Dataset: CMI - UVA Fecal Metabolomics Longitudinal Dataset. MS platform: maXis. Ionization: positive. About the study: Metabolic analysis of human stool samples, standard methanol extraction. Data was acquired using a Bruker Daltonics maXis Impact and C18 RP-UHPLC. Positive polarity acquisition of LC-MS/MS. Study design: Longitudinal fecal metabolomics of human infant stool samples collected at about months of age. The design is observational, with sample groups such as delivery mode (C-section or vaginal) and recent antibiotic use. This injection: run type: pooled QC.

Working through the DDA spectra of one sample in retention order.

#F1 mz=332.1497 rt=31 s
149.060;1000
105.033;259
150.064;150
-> [M+NH4]+ of C18H18O5: Diethylene glycol dibenzoate, O=C(OCCOCCOC(=O)c1ccccc1)c1ccccc1. (p = 0.97).
Peak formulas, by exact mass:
  149.060 C9H9O2+
  105.033 C7H5O+ benzoyl
Chance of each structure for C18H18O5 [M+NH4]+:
  Diethylene glycol dibenzoate, O=C(OCCOCCOC(=O)c1ccccc1)c1ccccc1, p=97%
  other, p=3%

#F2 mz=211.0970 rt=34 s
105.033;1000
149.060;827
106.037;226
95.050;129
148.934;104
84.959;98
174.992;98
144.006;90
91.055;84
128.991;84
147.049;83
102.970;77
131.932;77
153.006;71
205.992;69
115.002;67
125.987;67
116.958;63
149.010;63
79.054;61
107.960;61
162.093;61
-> Ion C11H15O4+, likely [M+H]+ of C11H14O4; structure open. (p = 0.95).
Peak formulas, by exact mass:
  149.060 C9H9O2+
  115.002 C4H3O4+
  105.033 C7H5O+
  95.050 C6H7O+
  79.054 C6H7+
Chance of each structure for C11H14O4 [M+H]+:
  2-(2-Hydroxyethoxy)ethyl benzoate, O=C(OCCOCCO)c1ccccc1, p=38%
  2-(methoxymethoxy)ethyl benzoate, COCOCCOC(=O)c1ccccc1, p=4%
  other, p=58%

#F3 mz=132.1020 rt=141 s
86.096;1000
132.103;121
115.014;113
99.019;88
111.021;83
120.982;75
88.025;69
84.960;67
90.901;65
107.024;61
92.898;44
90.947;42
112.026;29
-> Ion C6H14NO2+, likely [M+H]+ of C6H13NO2; structure open. (p = 0.93).
Peak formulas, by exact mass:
  132.103 C6H14NO2+ precursor
  86.096 C5H12N+

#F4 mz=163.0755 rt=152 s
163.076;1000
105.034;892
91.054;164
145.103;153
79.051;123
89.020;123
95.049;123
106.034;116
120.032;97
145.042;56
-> The ion is C10H11O2+. Possibly formed in the source. (p = 1.00).
Peak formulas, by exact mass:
  163.076 C10H11O2+ precursor
  105.034 C7H5O+
  95.049 C6H7O+
  91.054 C7H7+

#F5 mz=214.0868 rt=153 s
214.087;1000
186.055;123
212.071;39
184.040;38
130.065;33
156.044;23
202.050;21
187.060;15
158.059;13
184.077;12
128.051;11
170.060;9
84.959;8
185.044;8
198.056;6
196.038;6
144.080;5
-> The ion is C13H12NO2+. (p = 1.00).
Peak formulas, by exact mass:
  214.087 C13H12NO2+ precursor
  198.056 C12H8NO2+
  186.055 C11H8NO2+
  184.040 C11H6NO2+
  170.060 C11H8NO+
  158.059 C10H8NO+
  156.044 C10H6NO+
  144.080 C10H10N+
  130.065 C9H8N+

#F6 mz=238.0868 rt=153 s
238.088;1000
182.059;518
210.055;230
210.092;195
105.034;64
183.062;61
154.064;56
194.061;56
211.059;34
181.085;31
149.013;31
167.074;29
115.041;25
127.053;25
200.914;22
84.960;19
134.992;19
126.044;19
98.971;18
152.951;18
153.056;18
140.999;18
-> The ion is C15H12NO2+. (p = 0.99).
Peak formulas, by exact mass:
  238.088 C15H12NO2+ precursor
  210.092 C14H12NO+
  210.055 C13H8NO2+
  194.061 C13H8NO+
  182.059 C12H8NO+
  105.034 C7H5O+

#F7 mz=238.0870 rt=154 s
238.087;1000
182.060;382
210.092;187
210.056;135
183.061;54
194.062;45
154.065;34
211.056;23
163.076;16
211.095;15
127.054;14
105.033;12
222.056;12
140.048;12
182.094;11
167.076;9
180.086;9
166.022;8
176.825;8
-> The ion is C15H12NO2+. (p = 0.99).
Peak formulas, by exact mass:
  238.087 C15H12NO2+ precursor
  210.092 C14H12NO+
  210.056 C13H8NO2+
  182.060 C12H8NO+
  154.065 C11H8N+

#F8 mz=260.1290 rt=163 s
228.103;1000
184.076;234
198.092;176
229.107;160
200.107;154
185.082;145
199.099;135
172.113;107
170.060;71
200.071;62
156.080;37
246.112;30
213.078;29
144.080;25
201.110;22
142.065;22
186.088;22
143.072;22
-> Ion C15H18NO3+, likely [M+H]+ of C15H17NO3; structure open. (p = 0.91).
Peak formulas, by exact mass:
  228.103 C14H14NO2+
  200.107 C13H14NO+
  200.071 C12H10NO2+
  199.099 C13H13NO+•
  198.092 C13H12NO+
  184.076 C12H10NO+
  172.113 C12H14N+
  170.060 C11H8NO+

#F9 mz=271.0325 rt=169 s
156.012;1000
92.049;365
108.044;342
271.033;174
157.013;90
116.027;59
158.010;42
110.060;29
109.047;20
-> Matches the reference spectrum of sulfamethizole. Formula C9H10N4O2S2, ion [M+H]+, structure c1cc(N)ccc1S(=O)(=O)Nc1nnc(C)s1.
Peak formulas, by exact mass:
  271.033 C9H11N4O2S2+ precursor
  156.012 C6H6NO2S+
  116.027 C3H6N3S+
  110.060 C6H8NO+
  108.044 C6H6NO+
  92.049 C6H6N+

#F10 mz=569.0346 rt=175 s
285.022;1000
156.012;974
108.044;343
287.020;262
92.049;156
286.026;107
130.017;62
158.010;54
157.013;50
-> The ion is C20H19Cl2N8O4S2+. Likely class: Benzene and substituted derivatives. (p = 1.00).
Peak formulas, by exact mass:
  130.017 C4H5ClN3+
  108.044 C6H6NO+
  92.049 C6H6N+

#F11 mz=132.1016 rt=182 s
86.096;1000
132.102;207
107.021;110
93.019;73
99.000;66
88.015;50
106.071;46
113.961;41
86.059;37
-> Ion C6H14NO2+, likely [M+H]+ of C6H13NO2; structure open. (p = 0.97).
Peak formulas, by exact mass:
  132.102 C6H14NO2+ precursor
  86.096 C5H12N+
Chance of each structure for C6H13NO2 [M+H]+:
  Isoleucine, CCC(C)C(N)C(=O)O, p=13%
  Leucine, CC(C)CC(N)C(=O)O, p=5%
  other, p=82%

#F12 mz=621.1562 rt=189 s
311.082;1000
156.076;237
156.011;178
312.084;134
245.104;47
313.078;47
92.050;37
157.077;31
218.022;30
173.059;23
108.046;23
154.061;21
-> The ion is C24H29N8O8S2+. (p = 0.98).
Peak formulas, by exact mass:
  156.076 C6H10N3O2+
  156.011 C6H6NO2S+

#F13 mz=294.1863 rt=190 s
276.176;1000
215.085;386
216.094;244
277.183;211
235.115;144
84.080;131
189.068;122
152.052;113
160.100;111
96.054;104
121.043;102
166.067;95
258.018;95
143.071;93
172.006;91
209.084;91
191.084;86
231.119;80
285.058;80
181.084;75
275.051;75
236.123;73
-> Ion C20H24NO+, likely [M+H]+ of C20H23NO; structure open. (p = 0.91).
Peak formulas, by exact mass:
  277.183 C20H23N+•
  276.176 C20H22N+
  216.094 C17H12+•
  191.084 C15H11+
  84.080 C5H10N+
Chance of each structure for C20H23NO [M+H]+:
  E-10-Hydroxyamitriptyline, CN(C)CCC=C1c2ccccc2CC(O)c2ccccc21, p=50%
  Quifenadine, OC(c1ccccc1)(c1ccccc1)C1CN2CCC1CC2, p=10%
  CN(C)CCCC1(O)c2ccccc2C=Cc2ccccc21, p=7%
  other, p=33%

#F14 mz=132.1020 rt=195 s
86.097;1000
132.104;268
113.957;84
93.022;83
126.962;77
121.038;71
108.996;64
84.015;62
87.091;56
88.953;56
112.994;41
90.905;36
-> Ion C6H14NO2+, likely [M+H]+ of C6H13NO2; structure open. (p = 0.98).
Peak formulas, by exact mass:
  86.097 C5H12N+
Chance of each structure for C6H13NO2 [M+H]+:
  Isoleucine, CCC(C)C(N)C(=O)O, p=13%
  Leucine, CC(C)CC(N)C(=O)O, p=6%
  other, p=81%

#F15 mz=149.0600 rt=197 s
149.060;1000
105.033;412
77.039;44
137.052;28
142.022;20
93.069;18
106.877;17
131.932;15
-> The ion is C9H9O2+. (p = 1.00).
Peak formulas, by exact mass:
  149.060 C9H9O2+ precursor
  105.033 C7H5O+
  93.069 C7H9+
  77.039 C6H5+
Chance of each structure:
  Cinnamic acid, O=C(O)C=Cc1ccccc1 as [M+H]+, p=6%
  Vinyl benzoate, C=COC(=O)c1ccccc1 as [M+H]+, p=6%
  2-Hydroxyethyl benzoate, O=C(OCCO)c1ccccc1 as [M+H-H2O]+, p=5%
  2-phenyl-1,3-dioxolan-2-ol, OC1(c2ccccc2)OCCO1 as [M+H-H2O]+, p=3%
  other, p=80%

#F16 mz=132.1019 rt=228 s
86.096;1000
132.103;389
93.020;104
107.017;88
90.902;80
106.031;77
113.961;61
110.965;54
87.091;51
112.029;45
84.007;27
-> Ion C6H14NO2+, likely [M+H]+ of C6H13NO2; structure open. Likely class: Carboxylic acids and derivatives. (p = 0.99).
Peak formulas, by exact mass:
  132.103 C6H14NO2+ precursor
  86.096 C5H12N+
Chance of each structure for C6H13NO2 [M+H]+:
  Isoleucine, CCC(C)C(N)C(=O)O, p=13%
  Leucine, CC(C)CC(N)C(=O)O, p=5%
  other, p=82%

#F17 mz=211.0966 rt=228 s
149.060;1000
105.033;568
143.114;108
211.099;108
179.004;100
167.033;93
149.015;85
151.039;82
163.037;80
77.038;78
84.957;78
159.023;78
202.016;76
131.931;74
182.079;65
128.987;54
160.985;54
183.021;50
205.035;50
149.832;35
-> Ion C11H15O4+, likely [M+H]+ of C11H14O4; structure open. (p = 0.95).
Peak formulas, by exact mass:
  211.099 C11H15O4+ precursor
  151.039 C8H7O3+
  149.060 C9H9O2+
  105.033 C7H5O+
  77.038 C6H5+
Chance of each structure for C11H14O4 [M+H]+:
  2-(2-Hydroxyethoxy)ethyl benzoate, O=C(OCCOCCO)c1ccccc1, p=46%
  2-(methoxymethoxy)ethyl benzoate, COCOCCOC(=O)c1ccccc1, p=29%
  other, p=25%

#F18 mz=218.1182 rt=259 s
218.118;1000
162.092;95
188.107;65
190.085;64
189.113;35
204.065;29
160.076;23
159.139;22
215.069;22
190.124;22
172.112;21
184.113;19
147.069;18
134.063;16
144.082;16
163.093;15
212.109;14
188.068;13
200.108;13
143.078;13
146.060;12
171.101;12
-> Ion C13H16NO2+, likely [M+H]+ of C13H15NO2; structure open. (p = 0.96).
Peak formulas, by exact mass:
  200.108 C13H14NO+
  190.124 C12H16NO+
  190.085 C11H12NO2+
  188.107 C12H14NO+
  172.112 C12H14N+
  162.092 C10H12NO+
  160.076 C10H10NO+
  147.069 C9H9NO+•
  146.060 C9H8NO+
  144.082 C10H10N+
Chance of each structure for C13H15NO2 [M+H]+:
  O=Cc1cc2c3c(c1O)CCCN3CCC2, p=49%
  O=CC1CCN2CCCc3c(O)ccc1c32, p=5%
  O=CC1(O)CCN2CCCc3cccc1c32, p=3%
  other, p=43%

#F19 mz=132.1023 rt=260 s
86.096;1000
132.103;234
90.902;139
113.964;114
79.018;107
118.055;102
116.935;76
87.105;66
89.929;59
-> Ion C6H14NO2+, likely [M+H]+ of C6H13NO2; structure open. Likely class: Carboxylic acids and derivatives. (p = 0.96).
Peak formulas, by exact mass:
  132.103 C6H14NO2+ precursor
  86.096 C5H12N+
Chance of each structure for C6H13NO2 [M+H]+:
  Leucine, CC(C)CC(N)C(=O)O, p=47%
  Isoleucine, CCC(C)C(N)C(=O)O, p=6%
  other, p=47%

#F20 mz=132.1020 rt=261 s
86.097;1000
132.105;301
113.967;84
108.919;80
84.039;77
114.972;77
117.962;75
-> Ion C6H14NO2+, likely [M+H]+ of C6H13NO2; structure open. Likely class: Carboxylic acids and derivatives. (p = 0.98).
Peak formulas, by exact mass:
  86.097 C5H12N+
Chance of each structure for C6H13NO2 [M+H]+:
  Isoleucine, CCC(C)C(N)C(=O)O, p=14%
  Leucine, CC(C)CC(N)C(=O)O, p=5%
  other, p=81%

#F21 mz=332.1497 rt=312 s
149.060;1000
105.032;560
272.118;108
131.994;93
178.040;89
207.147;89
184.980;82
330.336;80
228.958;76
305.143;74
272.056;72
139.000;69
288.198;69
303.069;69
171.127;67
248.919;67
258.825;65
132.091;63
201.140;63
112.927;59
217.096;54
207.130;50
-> The ion is C18H22NO5+. (p = 0.96).
Peak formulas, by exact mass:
  149.060 C9H9O2+
  131.994 C3H2NO5+

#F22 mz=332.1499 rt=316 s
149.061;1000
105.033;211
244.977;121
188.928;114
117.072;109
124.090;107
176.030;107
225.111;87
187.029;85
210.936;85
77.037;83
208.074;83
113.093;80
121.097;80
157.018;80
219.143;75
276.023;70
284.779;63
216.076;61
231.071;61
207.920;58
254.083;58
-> The ion is C18H22NO5+. (p = 0.95).
Peak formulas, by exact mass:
  225.111 C12H17O4+
  149.061 C9H9O2+
  105.033 C7H5O+

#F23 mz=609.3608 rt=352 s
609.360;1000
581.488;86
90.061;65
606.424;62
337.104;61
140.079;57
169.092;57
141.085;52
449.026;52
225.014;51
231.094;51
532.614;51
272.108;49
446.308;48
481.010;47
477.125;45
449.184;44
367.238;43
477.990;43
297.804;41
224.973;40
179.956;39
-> Unknown.

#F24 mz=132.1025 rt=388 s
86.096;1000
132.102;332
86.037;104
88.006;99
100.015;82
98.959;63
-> Ion C6H14NO2+, likely [M+H]+ of C6H13NO2; structure open. (p = 0.96).
Peak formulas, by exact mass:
  132.102 C6H14NO2+ precursor
  86.096 C5H12N+
Chance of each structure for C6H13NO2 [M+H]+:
  Isoleucine, CCC(C)C(N)C(=O)O, p=26%
  Leucine, CC(C)CC(N)C(=O)O, p=5%
  other, p=69%

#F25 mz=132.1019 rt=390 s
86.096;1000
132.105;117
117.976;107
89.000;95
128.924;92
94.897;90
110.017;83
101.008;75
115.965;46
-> Ion C6H14NO2+, likely [M+H]+ of C6H13NO2; structure open. Likely class: Carboxylic acids and derivatives. (p = 0.98).
Peak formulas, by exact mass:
  86.096 C5H12N+
Chance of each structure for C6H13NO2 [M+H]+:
  Isoleucine, CCC(C)C(N)C(=O)O, p=14%
  Leucine, CC(C)CC(N)C(=O)O, p=5%
  other, p=81%
